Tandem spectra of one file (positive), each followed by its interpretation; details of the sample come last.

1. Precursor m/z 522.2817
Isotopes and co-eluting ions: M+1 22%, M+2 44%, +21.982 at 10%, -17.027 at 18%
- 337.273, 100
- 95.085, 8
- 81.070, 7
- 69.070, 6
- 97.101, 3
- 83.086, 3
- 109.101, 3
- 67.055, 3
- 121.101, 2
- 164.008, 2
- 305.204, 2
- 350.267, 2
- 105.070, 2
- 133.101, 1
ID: The ion is C24H45NO9P+. Confidence 1.00. Retention time: 4.6 min. Collision energy 27.5.
Peak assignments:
m/z 337.273 C21H37O3+
m/z 95.085 C7H11+
m/z 81.070 C6H9+
m/z 69.070 C5H9+

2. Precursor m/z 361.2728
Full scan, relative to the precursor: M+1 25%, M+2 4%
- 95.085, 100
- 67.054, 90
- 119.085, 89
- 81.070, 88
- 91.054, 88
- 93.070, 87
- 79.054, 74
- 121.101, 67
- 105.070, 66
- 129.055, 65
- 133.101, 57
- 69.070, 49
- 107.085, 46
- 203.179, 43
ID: The ion is C23H37O3+. Confidence 1.00. Retention time: 4.5 min. Collision energy 27.5.
Peak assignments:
m/z 203.179 C15H23+
m/z 133.101 C10H13+
m/z 129.055 C6H9O3+
m/z 121.101 C9H13+
m/z 119.085 C9H11+
m/z 107.085 C8H11+
m/z 105.070 C8H9+
m/z 95.085 C7H11+
m/z 93.070 C7H9+
m/z 91.054 C7H7+
m/z 81.070 C6H9+
m/z 79.054 C6H7+
m/z 69.070 C5H9+
m/z 67.054 C5H7+

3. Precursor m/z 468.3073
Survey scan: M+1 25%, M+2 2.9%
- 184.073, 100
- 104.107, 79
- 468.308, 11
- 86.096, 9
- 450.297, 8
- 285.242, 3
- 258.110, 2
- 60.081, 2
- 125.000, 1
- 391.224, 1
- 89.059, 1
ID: lysophosphatidylcholine; LPC 14:0; C22H46NO7P; [M+H]+. The spectrum gives chain length, not branching or attachment site. Retention time: 5.0 min. Collision energy 27.5.
Peak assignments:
m/z 468.308 precursor
m/z 450.297 C22H45NO6P+ (loss of H2O)
m/z 104.107 C5H14NO+
m/z 86.096 C5H12N+

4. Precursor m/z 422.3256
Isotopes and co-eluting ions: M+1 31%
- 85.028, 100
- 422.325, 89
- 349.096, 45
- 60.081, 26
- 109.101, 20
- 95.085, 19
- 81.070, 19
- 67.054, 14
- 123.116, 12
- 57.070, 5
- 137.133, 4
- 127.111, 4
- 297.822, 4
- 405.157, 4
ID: The ion is C25H44NO4+. Confidence 1.00. Retention time: 4.5 min. Collision energy 27.5.
Peak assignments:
m/z 422.325 precursor
m/z 137.133 C10H17+
m/z 127.111 C8H15O+
m/z 123.116 C9H15+
m/z 109.101 C8H13+
m/z 95.085 C7H11+
m/z 85.028 C4H5O2+
m/z 81.070 C6H9+
m/z 67.054 C5H7+
m/z 60.081 C3H10N+
m/z 57.070 C4H9+

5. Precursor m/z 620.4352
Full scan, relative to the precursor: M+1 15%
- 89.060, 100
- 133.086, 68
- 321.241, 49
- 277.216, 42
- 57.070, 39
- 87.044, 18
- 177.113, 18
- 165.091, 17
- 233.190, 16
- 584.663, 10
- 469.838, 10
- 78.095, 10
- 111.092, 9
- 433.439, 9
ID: Ion C32H62NO10+, likely [M+NH4]+ of C32H58O10; structure open. Confidence 0.94. Retention time: 5.1 min. Collision energy 27.5.
Ranked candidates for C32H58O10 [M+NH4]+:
0.48 Igepal CA, CC(C)(C)CC(C)(C)c1ccc(OCCOCCOCCOCCOCCOCCOCCOCCOCCO)cc1
0.10 CCCCCCCCc1ccc(OCCOCCOCCOCCOCCOCCOCCOCCOCCO)cc1
0.42 not listed
Peak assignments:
m/z 433.439 C30H57O+
m/z 321.241 C20H33O3+
m/z 277.216 C18H29O2+
m/z 233.190 C16H25O+
m/z 177.113 C8H17O4+
m/z 165.091 C10H13O2+
m/z 133.086 C6H13O3+
m/z 89.060 C4H9O2+
m/z 87.044 C4H7O2+
m/z 57.070 C4H9+

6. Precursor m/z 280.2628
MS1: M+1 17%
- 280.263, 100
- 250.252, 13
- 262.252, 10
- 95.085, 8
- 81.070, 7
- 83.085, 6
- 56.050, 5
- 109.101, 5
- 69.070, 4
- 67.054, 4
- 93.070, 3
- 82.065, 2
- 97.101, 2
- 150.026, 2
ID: The ion is C18H34NO+. Confidence 0.99. Retention time: 4.6 min. Collision energy 27.5.
Peak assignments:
m/z 280.263 precursor
m/z 262.252 C18H32N+ (loss of H2O)
m/z 250.252 C17H32N+ (loss of CH2O)
m/z 109.101 C8H13+
m/z 97.101 C7H13+
m/z 95.085 C7H11+
m/z 93.070 C7H9+
m/z 83.085 C6H11+
m/z 82.065 C5H8N+
m/z 81.070 C6H9+
m/z 69.070 C5H9+
m/z 67.054 C5H7+
m/z 56.050 C3H6N+

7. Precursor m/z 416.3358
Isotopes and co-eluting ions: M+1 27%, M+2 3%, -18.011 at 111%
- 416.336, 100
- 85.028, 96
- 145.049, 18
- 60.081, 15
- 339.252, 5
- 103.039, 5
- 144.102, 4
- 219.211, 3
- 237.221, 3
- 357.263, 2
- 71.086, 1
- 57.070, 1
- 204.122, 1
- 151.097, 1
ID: Fragments are those of a acylcarnitine. Mass fits CAR 16:0;O, C23H45NO5, as [M+H]+. Retention time: 5.1 min. Collision energy 27.5.
Peak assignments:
m/z 416.336 precursor
m/z 339.252 C20H35O4+ (loss of C3H11NO)
m/z 145.049 C6H9O4+
m/z 103.039 C4H7O3+
m/z 85.028 C4H5O2+
m/z 60.081 C3H10N+

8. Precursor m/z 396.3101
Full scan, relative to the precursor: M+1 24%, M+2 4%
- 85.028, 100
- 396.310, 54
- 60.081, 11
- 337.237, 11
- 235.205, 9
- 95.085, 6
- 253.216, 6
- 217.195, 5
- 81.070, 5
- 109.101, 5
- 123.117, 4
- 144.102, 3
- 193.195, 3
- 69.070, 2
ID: CAR 16:2, C23H41NO4, [M+H]+; acylcarnitine by its class-specific fragments. Retention time: 4.8 min. Collision energy 27.5.
Peak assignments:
m/z 396.310 precursor
m/z 337.237 C20H33O4+ (loss of C3H9N)
m/z 253.216 C16H29O2+
m/z 235.205 C16H27O+
m/z 217.195 C16H25+
m/z 109.101 C8H13+
m/z 95.085 C7H11+
m/z 85.028 C4H5O2+
m/z 81.070 C6H9+
m/z 60.081 C3H10N+

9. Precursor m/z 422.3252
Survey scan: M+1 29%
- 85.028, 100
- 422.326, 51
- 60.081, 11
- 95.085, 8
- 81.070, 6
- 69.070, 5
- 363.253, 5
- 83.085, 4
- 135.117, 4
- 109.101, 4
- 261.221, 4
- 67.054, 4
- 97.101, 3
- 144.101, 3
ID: [M+H]+ of CAR 18:3, C25H43NO4 (rule-based lipid annotation). The chain is known only by its carbons and double bonds. Retention time: 5.1 min. Collision energy 27.5.
Peak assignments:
m/z 422.326 precursor
m/z 363.253 C22H35O4+ (loss of C3H9N)
m/z 135.117 C10H15+
m/z 109.101 C8H13+
m/z 95.085 C7H11+
m/z 85.028 C4H5O2+
m/z 83.085 C6H11+
m/z 81.070 C6H9+
m/z 69.070 C5H9+
m/z 60.081 C3H10N+

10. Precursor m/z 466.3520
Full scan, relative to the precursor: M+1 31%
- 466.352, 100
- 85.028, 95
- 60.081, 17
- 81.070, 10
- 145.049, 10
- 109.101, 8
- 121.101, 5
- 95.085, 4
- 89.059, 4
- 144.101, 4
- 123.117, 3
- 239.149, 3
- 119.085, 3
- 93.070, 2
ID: CAR 20:3;O, C27H47NO5, [M+H]+; acylcarnitine by its class-specific fragments. Only the carbons, unsaturation and extra oxygens of the chain are known. Retention time: 4.8 min. Collision energy 27.5.
Peak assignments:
m/z 466.352 precursor
m/z 145.049 C6H9O4+
m/z 144.101 C7H14NO2+
m/z 121.101 C9H13+
m/z 109.101 C8H13+
m/z 95.085 C7H11+
m/z 85.028 C4H5O2+
m/z 81.070 C6H9+
m/z 60.081 C3H10N+

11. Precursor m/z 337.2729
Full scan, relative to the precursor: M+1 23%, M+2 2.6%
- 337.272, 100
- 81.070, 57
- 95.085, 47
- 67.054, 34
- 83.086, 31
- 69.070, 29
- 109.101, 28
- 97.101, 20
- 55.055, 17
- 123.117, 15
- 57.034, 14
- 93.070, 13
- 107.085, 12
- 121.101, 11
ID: The ion is C21H37O3+. Confidence 1.00. Retention time: 4.7 min. Collision energy 27.5.
Peak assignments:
m/z 337.272 precursor
m/z 123.117 C9H15+
m/z 121.101 C9H13+
m/z 109.101 C8H13+
m/z 107.085 C8H11+
m/z 97.101 C7H13+
m/z 95.085 C7H11+
m/z 93.070 C7H9+
m/z 83.086 C6H11+
m/z 81.070 C6H9+
m/z 69.070 C5H9+
m/z 67.054 C5H7+
m/z 57.034 C3H5O+
m/z 55.055 C4H7+

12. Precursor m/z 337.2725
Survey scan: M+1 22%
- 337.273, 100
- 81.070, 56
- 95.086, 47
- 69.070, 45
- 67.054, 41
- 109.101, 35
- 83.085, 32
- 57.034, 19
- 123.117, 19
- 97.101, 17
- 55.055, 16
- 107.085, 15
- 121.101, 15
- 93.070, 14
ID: The ion is C21H37O3+. Confidence 1.00. Retention time: 5.1 min. Collision energy 27.5.
Peak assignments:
m/z 337.273 precursor
m/z 123.117 C9H15+
m/z 121.101 C9H13+
m/z 109.101 C8H13+
m/z 107.085 C8H11+
m/z 97.101 C7H13+
m/z 95.086 C7H11+
m/z 93.070 C7H9+
m/z 83.085 C6H11+
m/z 81.070 C6H9+
m/z 69.070 C5H9+
m/z 67.054 C5H7+
m/z 57.034 C3H5O+
m/z 55.055 C4H7+

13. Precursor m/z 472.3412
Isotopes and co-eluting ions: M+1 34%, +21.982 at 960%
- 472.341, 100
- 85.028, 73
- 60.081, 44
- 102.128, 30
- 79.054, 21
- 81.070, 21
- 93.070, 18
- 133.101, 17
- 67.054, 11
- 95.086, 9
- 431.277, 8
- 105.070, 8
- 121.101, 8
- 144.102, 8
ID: The ion is C29H46NO4+. Confidence 1.00. Retention time: 5.0 min. Collision energy 27.5.
Peak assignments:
m/z 472.341 precursor
m/z 144.102 C7H14NO2+
m/z 133.101 C10H13+
m/z 121.101 C9H13+
m/z 105.070 C8H9+
m/z 102.128 C6H16N+
m/z 95.086 C7H11+
m/z 93.070 C7H9+
m/z 85.028 C4H5O2+
m/z 81.070 C6H9+
m/z 79.054 C6H7+
m/z 67.054 C5H7+
m/z 60.081 C3H10N+

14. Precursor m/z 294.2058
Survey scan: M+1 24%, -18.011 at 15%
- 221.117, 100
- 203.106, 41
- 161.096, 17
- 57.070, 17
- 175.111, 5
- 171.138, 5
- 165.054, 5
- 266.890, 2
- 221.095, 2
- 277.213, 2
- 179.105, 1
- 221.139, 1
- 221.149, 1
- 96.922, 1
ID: The ion is C17H28NO3+. Confidence 1.00. Retention time: 4.8 min. Collision energy 27.5.
Peak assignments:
m/z 221.117 C13H17O3+ (loss of C4H11N)
m/z 175.111 C12H15O+
m/z 171.138 C10H19O2+
m/z 165.054 C9H9O3+
m/z 161.096 C11H13O+
m/z 57.070 C4H9+

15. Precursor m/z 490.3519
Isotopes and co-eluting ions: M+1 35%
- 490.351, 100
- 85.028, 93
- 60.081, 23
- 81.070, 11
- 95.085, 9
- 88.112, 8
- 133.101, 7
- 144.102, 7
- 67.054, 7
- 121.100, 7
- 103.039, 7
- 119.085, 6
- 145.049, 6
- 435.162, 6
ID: The ion is C29H48NO5+. Class: Fatty Acyls. Confidence 1.00. Retention time: 4.7 min. Collision energy 27.5.
Peak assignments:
m/z 490.351 precursor
m/z 145.049 C6H9O4+
m/z 144.102 C7H14NO2+
m/z 133.101 C10H13+
m/z 121.100 C9H13+
m/z 119.085 C9H11+
m/z 103.039 C4H7O3+
m/z 95.085 C7H11+
m/z 88.112 C5H14N+
m/z 85.028 C4H5O2+
m/z 81.070 C6H9+
m/z 67.054 C5H7+
m/z 60.081 C3H10N+

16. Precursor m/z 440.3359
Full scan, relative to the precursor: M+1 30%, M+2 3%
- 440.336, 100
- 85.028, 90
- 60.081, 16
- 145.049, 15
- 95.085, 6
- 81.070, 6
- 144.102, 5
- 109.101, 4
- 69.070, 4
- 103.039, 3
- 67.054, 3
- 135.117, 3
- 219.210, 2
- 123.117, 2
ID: [M+H]+ of CAR 18:2;O, C25H45NO5 (rule-based lipid annotation). Retention time: 4.5 min. Collision energy 27.5.
Peak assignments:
m/z 440.336 precursor
m/z 145.049 C6H9O4+
m/z 144.102 C7H14NO2+
m/z 109.101 C8H13+
m/z 95.085 C7H11+
m/z 85.028 C4H5O2+
m/z 81.070 C6H9+
m/z 60.081 C3H10N+

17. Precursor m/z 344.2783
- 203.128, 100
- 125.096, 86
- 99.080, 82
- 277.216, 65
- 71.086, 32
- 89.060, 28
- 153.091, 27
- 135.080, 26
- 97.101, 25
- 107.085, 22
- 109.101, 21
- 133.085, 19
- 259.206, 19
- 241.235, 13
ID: The ion is C19H38NO4+. Class: Fatty Acyls. Confidence 0.97. Retention time: 5.1 min. Collision energy 27.5.
Peak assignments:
m/z 277.216 C18H29O2+ (loss of CH9NO2)
m/z 259.206 C18H27O+ (loss of CH11NO3)
m/z 203.128 C10H19O4+
m/z 153.091 C9H13O2+
m/z 135.080 C9H11O+
m/z 125.096 C8H13O+
m/z 109.101 C8H13+
m/z 107.085 C8H11+
m/z 99.080 C6H11O+
m/z 97.101 C7H13+
m/z 71.086 C5H11+

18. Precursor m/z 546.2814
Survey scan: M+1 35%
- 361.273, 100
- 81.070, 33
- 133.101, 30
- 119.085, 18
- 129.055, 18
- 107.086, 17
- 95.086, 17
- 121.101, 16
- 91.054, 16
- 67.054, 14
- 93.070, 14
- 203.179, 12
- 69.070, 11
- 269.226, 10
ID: The ion is C26H45NO9P+. Confidence 0.99. Retention time: 4.5 min. Collision energy 27.5.
Peak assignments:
m/z 361.273 C23H37O3+
m/z 269.226 C20H29+
m/z 203.179 C15H23+
m/z 133.101 C10H13+
m/z 129.055 C6H9O3+
m/z 121.101 C9H13+
m/z 119.085 C9H11+
m/z 107.086 C8H11+
m/z 95.086 C7H11+
m/z 93.070 C7H9+
m/z 91.054 C7H7+
m/z 81.070 C6H9+
m/z 69.070 C5H9+
m/z 67.054 C5H7+

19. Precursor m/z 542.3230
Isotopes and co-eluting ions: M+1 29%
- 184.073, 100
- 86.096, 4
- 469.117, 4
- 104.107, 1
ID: The ion is C28H49NO7P+. Confidence 1.00. Retention time: 4.5 min. Collision energy 27.5.

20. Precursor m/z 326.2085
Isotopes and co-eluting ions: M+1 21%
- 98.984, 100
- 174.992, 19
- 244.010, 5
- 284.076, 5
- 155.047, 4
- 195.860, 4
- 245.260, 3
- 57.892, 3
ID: [M+K]+ of C16H33NO3: Lauryl diethanolamide, CCCCCCCCCCCC(=O)N(CCO)CCO, or an isomer much like it. Another ion of the same compound would help confirm this. Confidence 0.92. Retention time: 4.7 min. Collision energy 27.5.
Peak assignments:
m/z 98.984 C2H4KO2+

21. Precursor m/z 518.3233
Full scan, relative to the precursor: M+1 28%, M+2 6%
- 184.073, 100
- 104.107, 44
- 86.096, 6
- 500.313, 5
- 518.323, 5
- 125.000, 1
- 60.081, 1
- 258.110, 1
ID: Lipid: LPC 18:3 (C26H48NO7P, [M+H]+). The chain is known only by its carbons and double bonds. Retention time: 4.8 min. Collision energy 27.5.
Peak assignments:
m/z 518.323 precursor
m/z 500.313 C26H47NO6P+ (loss of H2O)
m/z 104.107 C5H14NO+
m/z 86.096 C5H12N+

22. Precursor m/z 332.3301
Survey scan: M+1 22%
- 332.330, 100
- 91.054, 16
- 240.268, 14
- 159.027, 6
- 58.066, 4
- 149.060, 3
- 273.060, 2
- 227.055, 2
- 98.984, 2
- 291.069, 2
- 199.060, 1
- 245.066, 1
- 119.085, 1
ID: [M]+ of C23H42N: Benzyl-dimethyl-tetradecylammonium, CCCCCCCCCCCCCC[N+](C)(C)Cc1ccccc1, or an isomer much like it. Confidence 0.91. Retention time: 5.2 min. Collision energy 27.5.
Ranked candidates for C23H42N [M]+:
0.91 Benzyl-dimethyl-tetradecylammonium, CCCCCCCCCCCCCC[N+](C)(C)Cc1ccccc1
0.09 not listed
Peak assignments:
m/z 332.330 precursor
m/z 240.268 C16H34N+ (loss of C7H8)
m/z 91.054 C7H7+
m/z 58.066 C3H8N+

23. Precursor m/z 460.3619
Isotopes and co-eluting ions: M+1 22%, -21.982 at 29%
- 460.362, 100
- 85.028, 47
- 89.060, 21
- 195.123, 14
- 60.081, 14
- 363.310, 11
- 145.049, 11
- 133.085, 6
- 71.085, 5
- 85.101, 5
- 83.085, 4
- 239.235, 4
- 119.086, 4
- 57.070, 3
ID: Fragments are those of a acylcarnitine. Mass fits CAR 18:0;O2, C25H49NO6, as [M+H]+. Only the carbons, unsaturation and extra oxygens of the chain are known. Retention time: 5.1 min. Collision energy 27.5.
Peak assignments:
m/z 460.362 precursor
m/z 363.310 C20H43O5+ (loss of C5H7NO)
m/z 195.123 C8H19O5+
m/z 145.049 C6H9O4+
m/z 119.086 C9H11+
m/z 85.101 C6H13+
m/z 85.028 C4H5O2+
m/z 83.085 C6H11+
m/z 71.085 C5H11+
m/z 60.081 C3H10N+
m/z 57.070 C4H9+

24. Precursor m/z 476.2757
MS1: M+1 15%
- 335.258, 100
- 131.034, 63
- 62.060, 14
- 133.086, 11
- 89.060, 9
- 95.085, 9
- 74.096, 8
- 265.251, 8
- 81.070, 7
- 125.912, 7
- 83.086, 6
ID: lysophosphatidylethanolamine; LPE 18:3; C23H42NO7P; [M+H]+. Retention time: 5.0 min. Collision energy 27.5.
Peak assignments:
m/z 335.258 C21H35O3+
m/z 265.251 C18H33O+
m/z 133.086 C6H13O3+
m/z 131.034 C5H7O4+
m/z 95.085 C7H11+
m/z 89.060 C4H9O2+
m/z 83.086 C6H11+
m/z 81.070 C6H9+
m/z 74.096 C4H12N+
m/z 62.060 C2H8NO+

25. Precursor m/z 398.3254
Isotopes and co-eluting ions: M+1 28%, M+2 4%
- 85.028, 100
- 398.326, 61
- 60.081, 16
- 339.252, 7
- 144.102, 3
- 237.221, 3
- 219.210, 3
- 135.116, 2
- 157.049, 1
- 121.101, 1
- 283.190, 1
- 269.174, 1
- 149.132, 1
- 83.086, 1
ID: The ion is C23H44NO4+. Confidence 1.00. Retention time: 5.1 min. Collision energy 27.5.
Peak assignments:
m/z 398.326 precursor
m/z 339.252 C20H35O4+ (loss of C3H9N)
m/z 85.028 C4H5O2+
m/z 60.081 C3H10N+

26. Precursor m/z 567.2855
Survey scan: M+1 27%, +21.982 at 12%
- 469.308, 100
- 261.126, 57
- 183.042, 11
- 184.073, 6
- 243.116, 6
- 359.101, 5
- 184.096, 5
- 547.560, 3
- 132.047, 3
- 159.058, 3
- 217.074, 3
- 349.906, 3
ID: Ion C25H48N2O8PS+, likely [M+H]+ of C25H47N2O8PS; structure open. Class: Carboxylic acids and derivatives. Confidence 0.98. Retention time: 4.8 min. Collision energy 27.5.
Ranked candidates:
0.30 CCCCC=CCCCCCCCC(=O)SCCNC(=O)CCNC(=O)C(O)C(C)(C)COP(=O)(O)O as [M+H]+
0.13 CCCCCCCCCCCC(O)CC(=O)SCCNC(=O)CCNC(=O)C(O)C(C)(C)COP(=O)(O)O as [M+H-H2O]+
0.57 not listed
Peak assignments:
m/z 469.308 C25H45N2O4S+ (loss of H3PO4)
m/z 184.096 C9H14NO3+
m/z 183.042 C5H12O5P+

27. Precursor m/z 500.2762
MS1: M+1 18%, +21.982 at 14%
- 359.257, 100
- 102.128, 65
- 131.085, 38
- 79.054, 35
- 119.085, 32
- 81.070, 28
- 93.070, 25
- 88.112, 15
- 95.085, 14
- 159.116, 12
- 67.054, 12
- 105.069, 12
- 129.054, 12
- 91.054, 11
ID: lysophosphatidylethanolamine; LPE 20:5; C25H42NO7P; [M+H]+. Retention time: 4.6 min. Collision energy 27.5.
Peak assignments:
m/z 359.257 C23H35O3+
m/z 159.116 C12H15+
m/z 131.085 C10H11+
m/z 129.054 C6H9O3+
m/z 119.085 C9H11+
m/z 105.069 C8H9+
m/z 102.128 C6H16N+
m/z 95.085 C7H11+
m/z 93.070 C7H9+
m/z 91.054 C7H7+
m/z 88.112 C5H14N+
m/z 81.070 C6H9+
m/z 79.054 C6H7+
m/z 67.054 C5H7+

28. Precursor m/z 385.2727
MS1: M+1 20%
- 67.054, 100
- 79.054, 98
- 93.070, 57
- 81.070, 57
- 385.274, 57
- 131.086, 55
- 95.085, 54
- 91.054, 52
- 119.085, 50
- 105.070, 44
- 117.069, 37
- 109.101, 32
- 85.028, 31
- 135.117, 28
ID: The ion is C25H37O3+. Possibly formed in the source. Confidence 0.99. Retention time: 4.6 min. Collision energy 27.5.
Peak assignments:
m/z 385.274 precursor
m/z 135.117 C10H15+
m/z 131.086 C10H11+
m/z 119.085 C9H11+
m/z 117.069 C9H9+
m/z 109.101 C8H13+
m/z 105.070 C8H9+
m/z 95.085 C7H11+
m/z 93.070 C7H9+
m/z 91.054 C7H7+
m/z 85.028 C4H5O2+
m/z 81.070 C6H9+
m/z 79.054 C6H7+
m/z 67.054 C5H7+

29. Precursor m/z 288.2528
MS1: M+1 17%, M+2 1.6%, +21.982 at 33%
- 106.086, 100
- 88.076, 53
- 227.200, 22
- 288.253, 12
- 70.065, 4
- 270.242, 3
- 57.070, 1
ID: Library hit: Lauryl diethanolamide; C16H33NO3; [M+H]+; CCCCCCCCCCCC(=O)N(CCO)CCO. Branching and double-bond position are not determined by this spectrum. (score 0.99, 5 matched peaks). Retention time: 4.9 min. Collision energy 27.5.
Peak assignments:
m/z 288.253 precursor
m/z 270.242 C16H32NO2+ (loss of H2O)
m/z 227.200 C14H27O2+ (loss of C2H7NO)
m/z 106.086 C4H12NO2+
m/z 88.076 C4H10NO+
m/z 70.065 C4H8N+

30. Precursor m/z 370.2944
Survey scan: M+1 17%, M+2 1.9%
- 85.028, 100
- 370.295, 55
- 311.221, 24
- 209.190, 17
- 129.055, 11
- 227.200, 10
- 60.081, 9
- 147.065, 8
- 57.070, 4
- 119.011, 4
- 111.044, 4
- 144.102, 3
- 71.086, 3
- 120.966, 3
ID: Lipid: CAR 14:1 (C21H39NO4, [M+H]+). Retention time: 4.4 min. Collision energy 27.5.
Peak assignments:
m/z 370.295 precursor
m/z 311.221 C18H31O4+ (loss of C3H9N)
m/z 227.200 C14H27O2+
m/z 209.190 C14H25O+
m/z 147.065 C6H11O4+
m/z 129.055 C6H9O3+
m/z 85.028 C4H5O2+
m/z 60.081 C3H10N+

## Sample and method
Acquired on: Thermo Q Exactive Orbitrap
Sample: method: positive mode; run type: pooled QC; material: Heart; sample source: Heart; genotype: CHCHD10 S55L Het; treatment: Control Diet
Title: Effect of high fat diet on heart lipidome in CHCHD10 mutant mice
